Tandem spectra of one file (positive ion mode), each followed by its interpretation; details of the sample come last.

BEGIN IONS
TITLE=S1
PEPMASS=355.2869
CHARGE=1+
81.0698 149 C6H9+
93.0704 54 C7H9+
95.0860 227 C7H11+
97.1016 61 C7H13+
107.0857 114 C8H11+
109.1020 188 C8H13+
119.0868 81 C9H11+
121.1026 76 C9H13+
123.1161 123 C9H15+
135.1187 69 C10H15+
137.1340 146 C10H17+
147.1182 110 C11H15+
149.1348 142 C11H17+
151.1539 57
155.1462 55
161.1346 79 C12H17+
163.1509 67
165.1661 125 C12H21+
175.1477 85 C13H19+
179.1823 59
245.2282 516 C18H29+
246.2321 130
263.2386 999 C18H31O+
264.2175 50
264.2437 141
337.2764 559
338.2779 105
355.2851 304 C21H39O4+ precursor
END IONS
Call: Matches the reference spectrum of MG 18:2: C21H38O4, ion [M+H]+. Double-bond position and branching are not determined. Class: monoacylglycerol. Elutes at 6.6 min.

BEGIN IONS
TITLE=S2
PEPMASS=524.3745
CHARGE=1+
86.0968 19
104.1078 166 C5H14NO+
105.1108 16
125.0002 40 C2H6O4P+
166.0648 7
184.0745 517
185.0789 31
258.1124 13
341.3068 22 C21H41O3+
342.3082 5
506.3626 32 C26H53NO6P+
507.3679 14
524.3741 999 C26H55NO7P+ precursor
END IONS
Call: Level 3: LPC 18:0 | C26H54NO7P | [M+H]+. Elutes at 7.0 min.

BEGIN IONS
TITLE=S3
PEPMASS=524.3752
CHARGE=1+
86.0969 29
104.1076 305 C5H14NO+
105.1087 18
125.0010 75 C2H6O4P+
166.0636 21
184.0746 999
185.0773 76
258.1120 39
341.3070 45 C21H41O3+
358.2480 13
359.2447 23
506.3627 40
507.3706 14
524.3746 921 C26H55NO7P+ precursor
END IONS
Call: lysophosphatidylcholine; LPC 18:0; C26H54NO7P; [M+H]+. Elutes at 7.0 min.

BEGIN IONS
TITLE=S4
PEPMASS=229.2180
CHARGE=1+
83.0869 43 C6H11+
85.1027 129 C6H13+
89.0594 187
93.0674 34
100.1154 24
103.0780 68
109.1010 27 C8H13+
115.0746 20 C6H11O2+
117.0931 46 C6H13O2+
121.1035 18
125.0966 18 C8H13O+
126.0958 16
131.1022 17
133.0392 28
135.1045 37
153.1264 39
155.0961 27
173.1526 35 C10H21O2+
177.1477 20
181.0160 17
184.0800 18
184.1319 19
187.1690 27 C11H23O2+
191.1824 37
209.1921 35
210.1339 17
211.2090 34
229.2187 999 C14H29O2+ precursor
END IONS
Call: Likely formula C14H28O2 ([M+H]+, ion C14H29O2+). Likely class: Fatty Acyls. Elutes at 6.8 min.
Structure candidates for C14H28O2 [M+H]+, most likely first: Ethyl dodecanoate, CCCCCCCCCCCC(=O)OCC (0.27) | Methyl tridecanoate, CCCCCCCCCCCCC(=O)OC (0.05) | Myristic acid, CCCCCCCCCCCCCC(=O)O (0.05) | 9,10-dimethyldodecanoic acid, CCC(C)C(C)CCCCCCCC(=O)O (0.04) | 10,11-dimethyldodecanoic acid, CC(C)C(C)CCCCCCCCC(=O)O (0.03) | something else (0.56)

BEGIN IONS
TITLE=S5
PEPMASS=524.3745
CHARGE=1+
86.0973 35
118.0931 13
125.0005 61 C2H6O4P+
145.0424 14
148.9729 13
173.0222 18
174.0251 14
177.1095 13
184.0034 17
184.0743 999
185.0817 52 C9H13O4+
209.1206 14
224.1376 15
241.0371 20
260.0516 16
337.2163 13
341.3055 59 C21H41O3+
344.1902 23
353.3081 15
367.2427 19
367.7513 23
398.2422 13
436.2086 16
465.2424 27
478.2035 13
509.3078 14
522.3521 68
524.3712 249 C26H55NO7P+ precursor
END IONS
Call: The ion is C26H55NO7P+. Likely class: Glycerophospholipids. Elutes at 6.7 min.

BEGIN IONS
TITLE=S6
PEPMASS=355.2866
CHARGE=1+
81.0700 132 C6H9+
83.0854 49 C6H11+
95.0860 172 C7H11+
97.1017 73 C7H13+
107.0853 34 C8H11+
109.1025 137 C8H13+
121.1017 67 C9H13+
123.1175 112 C9H15+
127.1122 34
133.1019 71 C10H13+
135.1176 74 C10H15+
137.1332 54 C10H17+
141.1270 35 C9H17O+
147.1166 39 C11H15+
149.1343 74 C11H17+
151.1480 46 C11H19+
161.1338 87 C12H17+
163.1502 77 C12H19+
165.1640 67 C12H21+
175.1499 72 C13H19+
179.1812 71 C13H23+
245.2271 525 C18H29+
246.2317 104
263.2389 999 C18H31O+
264.2413 186
337.2761 494 C21H37O3+
338.2788 108
355.2864 119 C21H39O4+ precursor
END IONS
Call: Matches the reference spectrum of MG 18:2: C21H38O4, ion [M+H]+. Double-bond position and branching are not determined. Compound class: monoacylglycerol. Elutes at 6.7 min.

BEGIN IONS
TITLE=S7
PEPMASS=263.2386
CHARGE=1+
81.0719 260 C6H9+
84.9530 106
91.0538 63 C7H7+
95.0861 318 C7H11+
98.0704 92
107.0839 132
123.1172 143 C9H15+
135.1170 123 C10H15+
136.1225 60
137.1333 72 C10H17+
151.1478 72 C11H19+
152.9662 54
163.1496 69 C12H19+
165.1658 246 C12H21+
166.1703 60
170.9760 60
175.1452 80
177.1665 83
179.1808 83 C13H23+
189.1612 86
203.1783 74 C15H23+
245.1824 92
245.2270 349 C18H29+
263.2370 999 C18H31O+ precursor
END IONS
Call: The ion is C18H31O+. Elutes at 6.8 min.

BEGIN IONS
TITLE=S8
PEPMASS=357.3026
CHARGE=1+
81.0705 142 C6H9+
83.0854 192 C6H11+
85.1008 53 C6H13+
95.0853 80 C7H11+
97.0668 38 C6H9O+
97.0999 93 C7H13+
107.0868 77 C8H11+
109.1029 128 C8H13+
111.0816 44 C7H11O+
111.1158 62 C8H15+
121.1011 283 C9H13+
123.1190 56 C9H15+
135.1168 196 C10H15+
137.1331 39 C10H17+
149.1347 109 C11H17+
151.1500 46 C11H19+
153.1296 46 C10H17O+
165.1665 56
177.1630 34 C13H21+
247.2431 486 C18H31+
248.2465 86
265.2556 999 C18H33O+
266.2599 180
283.2625 61 C18H35O2+
339.2903 696 C21H39O3+
340.2932 253
341.2945 36
357.3042 138 C21H41O4+ precursor
END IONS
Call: MG 18:1, C21H40O4, [M+H]+ (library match). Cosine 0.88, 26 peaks. Elutes at 7.1 min.

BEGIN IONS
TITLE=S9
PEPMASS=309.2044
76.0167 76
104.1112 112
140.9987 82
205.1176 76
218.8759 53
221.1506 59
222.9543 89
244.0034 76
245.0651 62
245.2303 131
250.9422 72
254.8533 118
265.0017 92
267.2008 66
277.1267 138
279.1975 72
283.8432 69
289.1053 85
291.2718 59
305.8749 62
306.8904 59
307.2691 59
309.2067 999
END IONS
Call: Unknown. Elutes at 6.5 min.

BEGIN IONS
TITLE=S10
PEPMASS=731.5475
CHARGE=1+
243.1478 12
319.1943 10
337.2067 55
338.2110 12
374.2611 200
374.7613 107
375.2638 27
375.7642 12
377.2686 999
378.2719 221
379.2736 27
551.4000 72 C32H55O7+
551.9018 73
552.4026 30
552.9037 12
END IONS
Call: The ion is C42H76NaO8+. Elutes at 6.7 min.

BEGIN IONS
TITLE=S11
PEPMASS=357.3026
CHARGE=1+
81.0699 66 C6H9+
83.0861 121 C6H11+
84.0898 40
93.0711 58 C7H9+
95.0868 162 C7H11+
97.0655 50 C6H9O+
97.1018 144 C7H13+
109.1019 156 C8H13+
111.1177 54 C8H15+
121.1018 199 C9H13+
122.1069 46
123.1167 43 C9H15+
125.0949 36 C8H13O+
135.1194 279
139.1156 46
149.1342 102 C11H17+
163.1509 46
165.1661 92 C12H21+
167.1465 32
177.1619 34
247.2446 348 C18H31+
248.2445 101
265.2542 999 C18H33O+
266.2577 198
283.2675 96
339.2918 728 C21H39O3+
340.2951 152
357.3036 149 C21H41O4+ precursor
END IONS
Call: Lipid MG 18:1 (C21H40O4, [M+H]+), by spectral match. Double-bond position and branching are not determined. Compound class: monoacylglycerol. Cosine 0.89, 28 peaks. Elutes at 7.1 min.

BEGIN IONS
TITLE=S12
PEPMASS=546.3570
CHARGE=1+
86.0973 62 C5H12N+
104.0302 9
104.1077 259 C5H14NO+
105.1110 15
123.1157 12
140.0662 40
146.9837 59
163.9502 8
163.9765 10
184.0752 11
195.0125 11
206.0790 14
208.0028 10
285.2860 8
311.2118 12
341.3070 72 C21H41O3+
342.3130 8
364.2796 9
386.7399 9
487.2810 620 C23H45NaO7P+
488.2241 8
488.2840 125
489.2896 23
507.3057 10
543.3528 47
543.8705 26
544.3606 12
546.3569 999 C26H54NNaO7P+ precursor
END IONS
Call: Level 3: C26H54NO7P | [M+Na]+ | LPC 18:0 or isomer. Class: lysophosphatidylcholine. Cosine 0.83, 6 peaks. Elutes at 7.0 min.

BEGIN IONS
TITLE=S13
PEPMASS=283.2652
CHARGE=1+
81.0704 182 C6H9+
83.0861 285 C6H11+
85.1018 439 C6H13+
93.0730 170
95.0873 409 C7H11+
97.0645 176 C6H9O+
97.1014 323 C7H13+
107.0866 171 C8H11+
109.1013 217 C8H13+
111.0802 207 C7H11O+
115.0771 206 C6H11O2+
121.1026 360 C9H13+
123.1182 170 C9H15+
125.0973 246 C8H13O+
135.1176 431 C10H15+
139.1128 314 C9H15O+
143.1079 147 C8H15O2+
149.1330 418 C11H17+
153.1261 343 C10H17O+
157.1227 155 C9H17O2+
163.1487 280
167.1446 190 C11H19O+
177.1649 165
181.1604 219 C12H21O+
247.2439 558 C18H31+
248.2511 201
265.2538 999 C18H33O+
266.2569 184
END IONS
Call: The ion is C18H35O2+. Elutes at 7.6 min.

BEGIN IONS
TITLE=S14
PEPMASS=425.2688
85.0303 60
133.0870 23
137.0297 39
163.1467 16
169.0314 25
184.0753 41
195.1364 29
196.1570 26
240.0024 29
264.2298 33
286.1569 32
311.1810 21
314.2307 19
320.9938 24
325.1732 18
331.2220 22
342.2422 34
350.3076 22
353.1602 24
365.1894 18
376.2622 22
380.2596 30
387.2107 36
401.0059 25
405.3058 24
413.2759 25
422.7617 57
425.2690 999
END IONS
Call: No annotation. Elutes at 6.6 min.

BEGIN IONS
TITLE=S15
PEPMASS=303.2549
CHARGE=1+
75.0468 41
81.0706 124 C6H9+
85.1020 223 C6H13+
95.0866 184 C7H11+
96.0880 27
97.1000 39 C7H13+
99.1191 25
109.1018 124 C8H13+
111.1168 109 C8H15+
112.1225 26
113.1329 45 C8H17+
121.0918 23
123.1169 148 C9H15+
125.0830 28
127.1499 34
137.1380 28
151.1470 39
161.0166 22
194.2015 45
211.2054 999 C14H27O+
212.2126 104
229.2176 45 C14H29O2+
247.2287 56 C14H31O3+
281.1307 27
285.0815 26
285.2448 758 C17H33O3+
286.2473 120
290.1617 44
END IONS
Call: C17H34O4, [M+H]+: MG 14:0 or an isomer (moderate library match). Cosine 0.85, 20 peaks. Elutes at 6.4 min.

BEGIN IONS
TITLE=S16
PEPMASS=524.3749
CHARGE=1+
86.0972 26 C5H12N+
104.1078 199 C5H14NO+
105.1105 10
125.0008 61 C2H6O4P+
184.0748 607
185.0775 33
186.0803 7
258.1130 20
341.3071 32 C21H41O3+
342.3121 11
358.2494 16
359.2484 12
360.2515 10
506.3629 34 C26H53NO6P+
507.3665 13
522.3605 9
524.3745 999 C26H55NO7P+ precursor
END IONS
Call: Lipid: LPC 18:0 (C26H54NO7P, [M+H]+). Branching and the place of the chain on the backbone are not determined. Elutes at 7.0 min.

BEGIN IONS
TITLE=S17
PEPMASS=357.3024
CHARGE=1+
79.0531 79 C6H7+
81.0699 172 C6H9+
83.0868 131 C6H11+
85.1014 39 C6H13+
93.0714 96 C7H9+
95.0868 241 C7H11+
97.0649 58 C6H9O+
97.1021 62 C7H13+
107.0850 52 C8H11+
109.1020 206 C8H13+
111.1178 165 C8H15+
121.1010 155 C9H13+
123.1172 82 C9H15+
125.0974 39 C8H13O+
135.1192 218
149.1370 155
151.1497 41 C11H19+
163.1466 58
177.1617 41
247.2430 374 C18H31+
248.2456 45
265.2535 999 C18H33O+
266.2585 141
267.2637 41
283.2667 70 C18H35O2+
339.2905 504 C21H39O3+
340.2961 82
357.2971 115 C21H41O4+ precursor
END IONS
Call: MG 18:1, C21H40O4, [M+H]+ (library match). Double-bond position and branching are not determined. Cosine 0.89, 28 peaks. Elutes at 7.1 min.

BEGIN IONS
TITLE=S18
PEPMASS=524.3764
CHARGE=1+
86.0977 31
104.1093 25
124.9997 69 C2H6O4P+
155.0114 16
184.0741 999 C5H15NO4P+
185.0777 39
341.3041 27
522.3578 28
524.3741 343 C26H55NO7P+ precursor
END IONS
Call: The ion is C26H55NO7P+. Likely class: Glycerophospholipids. Elutes at 6.8 min.

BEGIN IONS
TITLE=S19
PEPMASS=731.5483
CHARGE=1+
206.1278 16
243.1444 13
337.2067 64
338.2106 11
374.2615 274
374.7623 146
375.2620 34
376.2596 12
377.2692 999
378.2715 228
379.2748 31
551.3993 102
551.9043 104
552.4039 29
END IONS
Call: The ion is C42H76NaO8+. Elutes at 6.7 min.

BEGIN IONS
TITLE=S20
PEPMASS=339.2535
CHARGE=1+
98.9762 45
99.0805 120 C6H11O+
109.1017 42 C8H13+
121.0998 42 C9H13+
131.0035 36
133.0854 42
149.1342 47 C11H17+
151.1099 37
160.9676 41
177.1174 49
179.1074 37
194.9096 34
195.1208 36
226.1331 52
233.1310 52
257.1683 39
265.2148 36
270.2465 49
275.2049 81
293.2126 999 C18H29O3+
294.2119 120
311.2016 47
317.1983 93
322.0263 55
328.0366 39
337.1079 607
337.2525 37
339.2509 510 C20H35O4+ precursor
END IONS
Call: The ion is C20H35O4+. Elutes at 6.6 min.

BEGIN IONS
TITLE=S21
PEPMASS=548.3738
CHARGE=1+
86.0961 117 C5H12N+
104.1084 433 C5H14NO+
105.1142 106
125.0009 119 C2H6O4P+
147.0808 45 C10H11O+
184.0748 999
185.0785 65
190.1716 43
235.1305 45
252.0160 40
293.2741 52
329.1996 54
356.2388 50 C19H35NO3P+
385.1992 43
386.2497 45 C20H37NO4P+
455.0435 56
471.3049 52
471.4185 43
473.2111 61
480.1574 47
503.2695 41
510.2294 50
530.3580 90 C28H53NO6P+
545.3507 101
546.3577 74
546.4925 57
546.7380 61
548.3726 776 C28H55NO7P+ precursor
END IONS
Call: LPC 20:2, C28H54NO7P, [M+H]+; lysophosphatidylcholine by its class-specific fragments. Double-bond position and branching are not determined. Elutes at 6.6 min.

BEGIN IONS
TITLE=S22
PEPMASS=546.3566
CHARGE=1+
86.0961 45 C5H12N+
104.0740 7
104.1074 308 C5H14NO+
105.1098 25
136.9416 11
146.9820 55 C2H5NaO4P+
157.1746 8
164.9984 12
184.0764 12
213.0127 8
239.2459 7
341.3059 46 C21H41O3+
342.3429 7
419.7700 7
485.9817 8
487.2263 17
487.2825 395 C23H45NaO7P+
488.2144 8
488.2862 134
489.2827 32
497.1801 8
507.3949 7
513.8159 8
514.3040 8
543.3453 51
543.8455 31
544.3381 15
546.3576 999 C26H54NNaO7P+ precursor
END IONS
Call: Level 3: C26H54NO7P | [M+Na]+ | LPC 18:0 or isomer. Branching and the place of the chain on the backbone are not determined. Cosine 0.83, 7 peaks. Elutes at 7.0 min.

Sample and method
Species: Homo sapiens
Instrument: impact
Preparation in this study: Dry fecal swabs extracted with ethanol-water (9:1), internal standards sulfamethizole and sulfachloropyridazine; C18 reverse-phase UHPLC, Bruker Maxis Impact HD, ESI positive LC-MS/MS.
This injection: clinical group: healthy; time: day 0; method: C18 reverse phase, ESI positive, Maxis Impact HD; extract: ethanol-water (9:1); material: feces
Project: Malawi Legume Study
Keywords: Stool, metabolomics
